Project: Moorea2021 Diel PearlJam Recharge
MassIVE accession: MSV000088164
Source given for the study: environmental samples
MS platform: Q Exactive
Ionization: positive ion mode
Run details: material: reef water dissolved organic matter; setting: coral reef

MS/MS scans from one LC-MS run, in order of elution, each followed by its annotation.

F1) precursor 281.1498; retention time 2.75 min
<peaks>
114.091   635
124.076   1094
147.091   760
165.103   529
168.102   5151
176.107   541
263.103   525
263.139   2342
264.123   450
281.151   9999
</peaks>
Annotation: Ion formula C14H21N2O4+; adduct and structure open. Estimated probability 0.94.
Peak assignments: 281.151 = C14H21N2O4+ precursor; 264.123 = C14H18NO4+ (loss of NH3); 263.139 = C14H19N2O3+ (loss of H2O); 176.107 = C11H14NO+; 168.102 = C9H14NO2+; 165.103 = C9H13N2O+; 147.091 = C9H11N2+; 124.076 = C7H10NO+; 114.091 = C6H12NO+

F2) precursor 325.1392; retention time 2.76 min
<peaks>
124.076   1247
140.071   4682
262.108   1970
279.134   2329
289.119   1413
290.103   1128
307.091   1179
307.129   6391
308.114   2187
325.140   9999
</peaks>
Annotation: Ion formula C15H21N2O6+; adduct and structure open. Estimated probability 0.99.
Peak assignments: 325.140 = C15H21N2O6+ precursor; 308.114 = C15H18NO6+ (loss of NH3); 307.129 = C15H19N2O5+ (loss of H2O); 290.103 = C15H16NO5+ (loss of H2O + NH3); 289.119 = C15H17N2O4+ (loss of 2 H2O); 279.134 = C14H19N2O4+ (loss of CH2O2); 262.108 = C14H16NO4+ (loss of CH5NO2); 140.071 = C7H10NO2+; 124.076 = C7H10NO+

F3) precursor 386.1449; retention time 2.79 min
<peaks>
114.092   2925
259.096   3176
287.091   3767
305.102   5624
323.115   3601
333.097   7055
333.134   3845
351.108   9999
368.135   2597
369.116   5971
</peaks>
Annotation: Ion formula C17H24NO9+; adduct and structure open. Estimated probability 1.00.
Peak assignments: 368.135 = C17H22NO8+ (loss of H2O); 351.108 = C17H19O8+ (loss of H2O + NH3); 333.097 = C17H17O7+ (loss of 2 H2O + NH3); 305.102 = C16H17O6+ (loss of CH7NO3); 287.091 = C16H15O5+ (loss of CH9NO4); 259.096 = C15H15O4+

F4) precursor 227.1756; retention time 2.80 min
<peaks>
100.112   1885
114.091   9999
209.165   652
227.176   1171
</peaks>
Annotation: Ion formula C12H23N2O2+; adduct and structure open. Estimated probability 0.99.
Peak assignments: 227.176 = C12H23N2O2+ precursor; 209.165 = C12H21N2O+ (loss of H2O); 114.091 = C6H12NO+; 100.112 = C6H14N+

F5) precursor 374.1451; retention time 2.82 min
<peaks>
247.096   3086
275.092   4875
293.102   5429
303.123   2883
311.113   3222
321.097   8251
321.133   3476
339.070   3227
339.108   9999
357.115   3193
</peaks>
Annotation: Ion C16H24NO9+, likely [M+NH4]+ of C16H20O9; structure open. Estimated probability 0.99.
Peak assignments: 339.108 = C16H19O8+ (loss of H2O + NH3); 321.097 = C16H17O7+ (loss of 2 H2O + NH3); 311.113 = C15H19O7+ (loss of CH5NO2); 293.102 = C15H17O6+ (loss of CH7NO3); 275.092 = C15H15O5+ (loss of CH9NO4); 247.096 = C14H15O4+

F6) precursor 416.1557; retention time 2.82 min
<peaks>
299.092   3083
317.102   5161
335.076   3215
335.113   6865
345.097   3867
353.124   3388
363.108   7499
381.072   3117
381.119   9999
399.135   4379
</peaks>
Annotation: Ion C18H26NO10+, likely [M+NH4]+ of C18H22O10; structure open. Estimated probability 0.98.
Peak assignments: 381.119 = C18H21O9+ (loss of H2O + NH3); 363.108 = C18H19O8+ (loss of 2 H2O + NH3); 353.124 = C17H21O8+ (loss of CH5NO2); 345.097 = C18H17O7+ (loss of H9NO3); 335.113 = C17H19O7+ (loss of CH7NO3); 335.076 = C16H15O8+ (loss of C2H11NO2); 317.102 = C17H17O6+ (loss of CH9NO4); 299.092 = C17H15O5+

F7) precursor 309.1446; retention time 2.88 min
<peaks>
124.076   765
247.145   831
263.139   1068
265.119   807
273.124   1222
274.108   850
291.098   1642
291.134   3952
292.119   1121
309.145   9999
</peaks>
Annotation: Ion formula C15H21N2O5+; adduct and structure open. Estimated probability 0.99.
Peak assignments: 309.145 = C15H21N2O5+ precursor; 292.119 = C15H18NO5+ (loss of NH3); 291.134 = C15H19N2O4+ (loss of H2O); 274.108 = C15H16NO4+ (loss of H2O + NH3); 273.124 = C15H17N2O3+ (loss of 2 H2O); 265.119 = C13H17N2O4+ (loss of C2H4O); 263.139 = C14H19N2O3+ (loss of CH2O2); 247.145 = C14H19N2O2+ (loss of CH2O3); 124.076 = C7H10NO+

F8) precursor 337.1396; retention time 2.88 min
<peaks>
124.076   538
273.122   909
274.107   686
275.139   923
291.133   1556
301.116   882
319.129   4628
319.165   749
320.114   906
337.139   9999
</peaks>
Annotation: Ion formula C16H21N2O6+; adduct and structure open. Estimated probability 0.99.
Peak assignments: 337.139 = C16H21N2O6+ precursor; 320.114 = C16H18NO6+ (loss of NH3); 319.129 = C16H19N2O5+ (loss of H2O); 291.133 = C15H19N2O4+ (loss of CH2O2); 275.139 = C15H19N2O3+ (loss of CH2O3); 274.107 = C15H16NO4+ (loss of CH5NO2); 273.122 = C12H19NO6+•; 124.076 = C7H10NO+

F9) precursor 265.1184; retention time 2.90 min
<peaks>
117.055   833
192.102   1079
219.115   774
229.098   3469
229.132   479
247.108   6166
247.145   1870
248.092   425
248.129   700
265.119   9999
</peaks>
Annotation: Ion formula C13H17N2O4+; adduct and structure open. Estimated probability 1.00.
Peak assignments: 265.119 = C13H17N2O4+ precursor; 248.092 = C13H14NO4+ (loss of NH3); 247.108 = C13H15N2O3+ (loss of H2O); 229.098 = C13H13N2O2+ (loss of 2 H2O); 192.102 = C11H14NO2+ (loss of C2H3NO2); 117.055 = C5H9O3+

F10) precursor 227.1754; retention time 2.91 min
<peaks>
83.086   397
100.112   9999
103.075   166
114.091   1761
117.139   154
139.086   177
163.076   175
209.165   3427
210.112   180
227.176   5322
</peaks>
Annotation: Ion formula C12H23N2O2+; adduct and structure open. Estimated probability 1.00.
Peak assignments: 227.176 = C12H23N2O2+ precursor; 209.165 = C12H21N2O+ (loss of H2O); 114.091 = C6H12NO+; 100.112 = C6H14N+

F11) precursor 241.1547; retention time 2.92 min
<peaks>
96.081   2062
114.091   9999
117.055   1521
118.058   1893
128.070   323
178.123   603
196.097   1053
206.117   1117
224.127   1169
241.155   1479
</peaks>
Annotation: Ion formula C12H21N2O3+; adduct and structure open. Estimated probability 1.00.
Peak assignments: 241.155 = C12H21N2O3+ precursor; 206.117 = C12H16NO2+ (loss of H2O + NH3); 196.097 = C10H14NO3+ (loss of C2H7N); 178.123 = C11H16NO+ (loss of CH5NO2); 117.055 = C5H9O3+; 114.091 = C6H12NO+; 96.081 = C6H10N+

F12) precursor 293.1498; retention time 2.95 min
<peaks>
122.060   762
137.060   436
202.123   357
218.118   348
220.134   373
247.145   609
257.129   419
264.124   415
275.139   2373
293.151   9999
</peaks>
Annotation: Ion formula C15H21N2O4+; adduct and structure open. Estimated probability 0.98.
Possible structures (probability): 0.40 Epiderstatin, CC1CC(C)C(O)=NC1=CC(=O)CC1CC(=O)N=C(O)C1 as [M+H]+; 0.07 CC12OC(=O)C1(C(O)C1C=CCCC1)NC(=O)C2(N)CCO as [M+H-H2O]+; 0.06 CC1=C2CC34OC3(C)C(O)C3NC34C(C)CC2(N)OC1=O as [M+H]+ (in silico); 0.47 not listed
Peak assignments: 293.151 = C15H21N2O4+ precursor; 275.139 = C15H19N2O3+ (loss of H2O); 264.124 = C14H18NO4+ (loss of CH3N); 257.129 = C15H17N2O2+ (loss of 2 H2O); 247.145 = C14H19N2O2+ (loss of CH2O2); 220.134 = C13H18NO2+ (loss of C2H3NO2); 218.118 = C13H16NO2+ (loss of C2H5NO2); 202.123 = C13H16NO+ (loss of C2H5NO3); 137.060 = C8H9O2+; 122.060 = C7H8NO+

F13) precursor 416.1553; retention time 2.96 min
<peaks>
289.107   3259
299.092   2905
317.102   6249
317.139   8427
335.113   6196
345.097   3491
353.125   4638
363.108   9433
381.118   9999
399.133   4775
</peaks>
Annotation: Ion C18H26NO10+, likely [M+NH4]+ of C18H22O10; structure open. Estimated probability 0.98.
Peak assignments: 381.118 = C18H21O9+ (loss of H2O + NH3); 363.108 = C18H19O8+ (loss of 2 H2O + NH3); 353.125 = C17H21O8+ (loss of CH5NO2); 345.097 = C18H17O7+ (loss of H9NO3); 335.113 = C17H19O7+ (loss of CH7NO3); 317.102 = C17H17O6+ (loss of CH9NO4); 299.092 = C17H15O5+; 289.107 = C16H17O5+

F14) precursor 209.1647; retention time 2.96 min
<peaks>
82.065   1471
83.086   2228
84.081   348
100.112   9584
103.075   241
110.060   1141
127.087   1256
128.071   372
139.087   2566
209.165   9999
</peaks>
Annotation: Ion formula C12H21N2O+; adduct and structure open. Estimated probability 1.00.
Peak assignments: 209.165 = C12H21N2O+ precursor; 139.087 = C7H11N2O+ (loss of C5H10); 127.087 = C6H11N2O+ (loss of C6H10); 110.060 = C6H8NO+ (loss of C6H13N); 100.112 = C6H14N+; 83.086 = C6H11+; 82.065 = C5H8N+

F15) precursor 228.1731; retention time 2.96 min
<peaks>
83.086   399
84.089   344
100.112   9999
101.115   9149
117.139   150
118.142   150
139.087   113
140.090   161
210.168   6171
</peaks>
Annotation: No annotation.

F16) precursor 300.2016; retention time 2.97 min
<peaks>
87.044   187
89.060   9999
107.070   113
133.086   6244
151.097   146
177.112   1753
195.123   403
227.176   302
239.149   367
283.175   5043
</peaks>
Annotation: [M+NH4]+ of C12H26O7: Hexaethylene glycol, OCCOCCOCCOCCOCCOCCO. Class: Organooxygen compounds. Estimated probability 0.95.
Possible structures for C12H26O7 [M+NH4]+ (probability): 0.95 Hexaethylene glycol, OCCOCCOCCOCCOCCOCCO; 0.05 not listed
Peak assignments: 283.175 = C12H27O7+ (loss of NH3); 195.123 = C8H19O5+ (*OCCOCCOCCOCCO); 133.086 = C6H13O3+ (*CCOCCOCCO); 89.060 = C4H9O2+ (*CCOCCO)

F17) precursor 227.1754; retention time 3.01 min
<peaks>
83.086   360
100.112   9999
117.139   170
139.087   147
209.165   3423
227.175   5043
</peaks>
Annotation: Ion formula C12H23N2O2+; adduct and structure open. Estimated probability 1.00.
Peak assignments: 227.175 = C12H23N2O2+ precursor; 209.165 = C12H21N2O+ (loss of H2O); 100.112 = C6H14N+

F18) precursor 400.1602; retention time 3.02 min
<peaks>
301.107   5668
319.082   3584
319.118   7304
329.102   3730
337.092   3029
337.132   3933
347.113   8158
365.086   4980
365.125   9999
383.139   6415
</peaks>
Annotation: Ion C18H26NO9+, likely [M+NH4]+ of C18H22O9; structure open. Estimated probability 0.98.
Peak assignments: 365.125 = C18H21O8+ (loss of H2O + NH3); 347.113 = C18H19O7+ (loss of 2 H2O + NH3); 337.092 = C16H17O8+ (loss of C2H9NO); 329.102 = C18H17O6+ (loss of H9NO3); 319.118 = C17H19O6+ (loss of CH7NO3); 319.082 = C16H15O7+ (loss of C2H11NO2); 301.107 = C17H17O5+ (loss of CH9NO4)

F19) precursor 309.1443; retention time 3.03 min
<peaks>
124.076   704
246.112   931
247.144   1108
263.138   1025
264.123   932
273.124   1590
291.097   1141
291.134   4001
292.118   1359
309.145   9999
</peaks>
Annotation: Ion formula C15H21N2O5+; adduct and structure open. Estimated probability 0.99.
Peak assignments: 309.145 = C15H21N2O5+ precursor; 292.118 = C15H18NO5+ (loss of NH3); 291.134 = C15H19N2O4+ (loss of H2O); 273.124 = C15H17N2O3+ (loss of 2 H2O); 264.123 = C14H18NO4+ (loss of CH3NO); 263.138 = C14H19N2O3+ (loss of CH2O2); 247.144 = C14H19N2O2+ (loss of CH2O3); 246.112 = C14H16NO3+ (loss of CH5NO2); 124.076 = C7H10NO+

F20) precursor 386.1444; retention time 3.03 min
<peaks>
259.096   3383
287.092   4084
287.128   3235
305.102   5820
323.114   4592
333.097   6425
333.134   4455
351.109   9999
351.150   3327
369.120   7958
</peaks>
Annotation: Ion formula C17H24NO9+; adduct and structure open. Estimated probability 1.00.
Peak assignments: 369.120 = C17H21O9+ (loss of NH3); 351.109 = C17H19O8+ (loss of H2O + NH3); 333.097 = C17H17O7+ (loss of 2 H2O + NH3); 323.114 = C16H19O7+ (loss of CH5NO2); 305.102 = C16H17O6+ (loss of CH7NO3); 287.092 = C16H15O5+ (loss of CH9NO4); 259.096 = C15H15O4+

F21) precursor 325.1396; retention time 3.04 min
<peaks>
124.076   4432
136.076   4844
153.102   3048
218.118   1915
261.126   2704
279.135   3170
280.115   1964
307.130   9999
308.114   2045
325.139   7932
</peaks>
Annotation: Ion formula C15H21N2O6+; adduct and structure open. Estimated probability 0.99.
Peak assignments: 325.139 = C15H21N2O6+ precursor; 308.114 = C15H18NO6+ (loss of NH3); 307.130 = C15H19N2O5+ (loss of H2O); 279.135 = C14H19N2O4+ (loss of CH2O2); 218.118 = C13H16NO2+; 153.102 = C8H13N2O+; 136.076 = C8H10NO+; 124.076 = C7H10NO+

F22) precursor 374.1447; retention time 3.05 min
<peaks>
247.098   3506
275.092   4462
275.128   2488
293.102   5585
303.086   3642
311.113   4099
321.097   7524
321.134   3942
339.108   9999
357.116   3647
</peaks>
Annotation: Ion C16H24NO9+, likely [M+NH4]+ of C16H20O9; structure open. Estimated probability 0.97.
Peak assignments: 339.108 = C16H19O8+ (loss of H2O + NH3); 321.097 = C16H17O7+ (loss of 2 H2O + NH3); 311.113 = C15H19O7+ (loss of CH5NO2); 303.086 = C16H15O6+ (loss of H9NO3); 293.102 = C15H17O6+ (loss of CH7NO3); 275.092 = C15H15O5+ (loss of CH9NO4); 247.098 = C14H15O4+

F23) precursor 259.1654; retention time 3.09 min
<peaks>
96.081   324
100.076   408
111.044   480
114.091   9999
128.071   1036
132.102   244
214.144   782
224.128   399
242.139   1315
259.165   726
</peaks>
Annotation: Ion formula C12H23N2O4+; adduct and structure open. Class: Fatty Acyls. Estimated probability 1.00.
Peak assignments: 259.165 = C12H23N2O4+ precursor; 242.139 = C12H20NO4+ (loss of NH3); 214.144 = C11H20NO3+ (loss of CH3NO); 128.071 = C6H10NO2+; 114.091 = C6H12NO+; 111.044 = C6H7O2+; 100.076 = C5H10NO+

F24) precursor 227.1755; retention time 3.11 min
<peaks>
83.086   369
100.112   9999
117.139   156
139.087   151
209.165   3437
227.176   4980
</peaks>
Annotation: Ion formula C12H23N2O2+; adduct and structure open. Estimated probability 1.00.
Peak assignments: 227.176 = C12H23N2O2+ precursor; 209.165 = C12H21N2O+ (loss of H2O); 100.112 = C6H14N+

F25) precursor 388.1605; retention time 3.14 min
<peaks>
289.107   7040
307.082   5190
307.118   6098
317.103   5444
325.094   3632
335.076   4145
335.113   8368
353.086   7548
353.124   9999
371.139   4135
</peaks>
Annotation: Ion C17H26NO9+, likely [M+NH4]+ of C17H22O9; structure open. Estimated probability 0.98.
Peak assignments: 353.124 = C17H21O8+ (loss of H2O + NH3); 335.113 = C17H19O7+ (loss of 2 H2O + NH3); 317.103 = C17H17O6+ (loss of H9NO3); 307.118 = C16H19O6+ (loss of CH7NO3); 307.082 = C15H15O7+ (loss of C2H11NO2); 289.107 = C16H17O5+ (loss of CH9NO4)

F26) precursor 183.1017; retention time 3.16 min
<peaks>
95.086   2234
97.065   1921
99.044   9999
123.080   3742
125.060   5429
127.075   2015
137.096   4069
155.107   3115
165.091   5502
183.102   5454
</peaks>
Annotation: Ion formula C10H15O3+; adduct and structure open. Estimated probability 1.00.
Peak assignments: 183.102 = C10H15O3+ precursor; 165.091 = C10H13O2+ (loss of H2O); 155.107 = C9H15O2+ (loss of CO); 137.096 = C9H13O+ (loss of CH2O2); 127.075 = C7H11O2+ (loss of C3H4O); 125.060 = C7H9O2+ (loss of C3H6O); 123.080 = C8H11O+ (loss of C2H4O2); 99.044 = C5H7O2+ (loss of C5H8O); 97.065 = C6H9O+ (loss of C4H6O2); 95.086 = C7H11+ (loss of C3H4O3)

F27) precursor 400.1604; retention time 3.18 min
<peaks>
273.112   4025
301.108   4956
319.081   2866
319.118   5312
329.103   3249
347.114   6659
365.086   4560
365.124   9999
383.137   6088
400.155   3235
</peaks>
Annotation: Ion C18H26NO9+, likely [M+NH4]+ of C18H22O9; structure open. Estimated probability 0.98.
Peak assignments: 365.124 = C18H21O8+ (loss of H2O + NH3); 347.114 = C18H19O7+ (loss of 2 H2O + NH3); 329.103 = C18H17O6+ (loss of H9NO3); 319.118 = C17H19O6+ (loss of CH7NO3); 319.081 = C16H15O7+ (loss of C2H11NO2); 301.108 = C17H17O5+ (loss of CH9NO4); 273.112 = C16H17O4+

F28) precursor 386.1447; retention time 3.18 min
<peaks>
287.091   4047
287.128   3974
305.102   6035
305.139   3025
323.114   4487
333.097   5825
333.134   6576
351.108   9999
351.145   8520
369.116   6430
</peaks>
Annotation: Ion C17H24NO9+, likely [M+NH4]+ of C17H20O9; structure open. Estimated probability 0.94.
Peak assignments: 351.108 = C17H19O8+ (loss of H2O + NH3); 333.097 = C17H17O7+ (loss of 2 H2O + NH3); 323.114 = C16H19O7+ (loss of CH5NO2); 305.102 = C16H17O6+ (loss of CH7NO3); 287.091 = C16H15O5+ (loss of CH9NO4)

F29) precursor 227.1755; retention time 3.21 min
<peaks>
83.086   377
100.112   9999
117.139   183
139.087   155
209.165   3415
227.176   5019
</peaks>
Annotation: Ion formula C12H23N2O2+; adduct and structure open. Estimated probability 1.00.
Peak assignments: 227.176 = C12H23N2O2+ precursor; 209.165 = C12H21N2O+ (loss of H2O); 100.112 = C6H14N+

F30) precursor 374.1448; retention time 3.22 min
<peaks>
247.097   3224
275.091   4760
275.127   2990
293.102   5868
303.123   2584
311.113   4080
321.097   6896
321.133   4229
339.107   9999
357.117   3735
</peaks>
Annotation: Ion C16H24NO9+, likely [M+NH4]+ of C16H20O9; structure open. Estimated probability 0.98.
Peak assignments: 357.117 = C16H21O9+ (loss of NH3); 339.107 = C16H19O8+ (loss of H2O + NH3); 321.097 = C16H17O7+ (loss of 2 H2O + NH3); 311.113 = C15H19O7+ (loss of CH5NO2); 293.102 = C15H17O6+ (loss of CH7NO3); 275.091 = C15H15O5+ (loss of CH9NO4); 247.097 = C14H15O4+
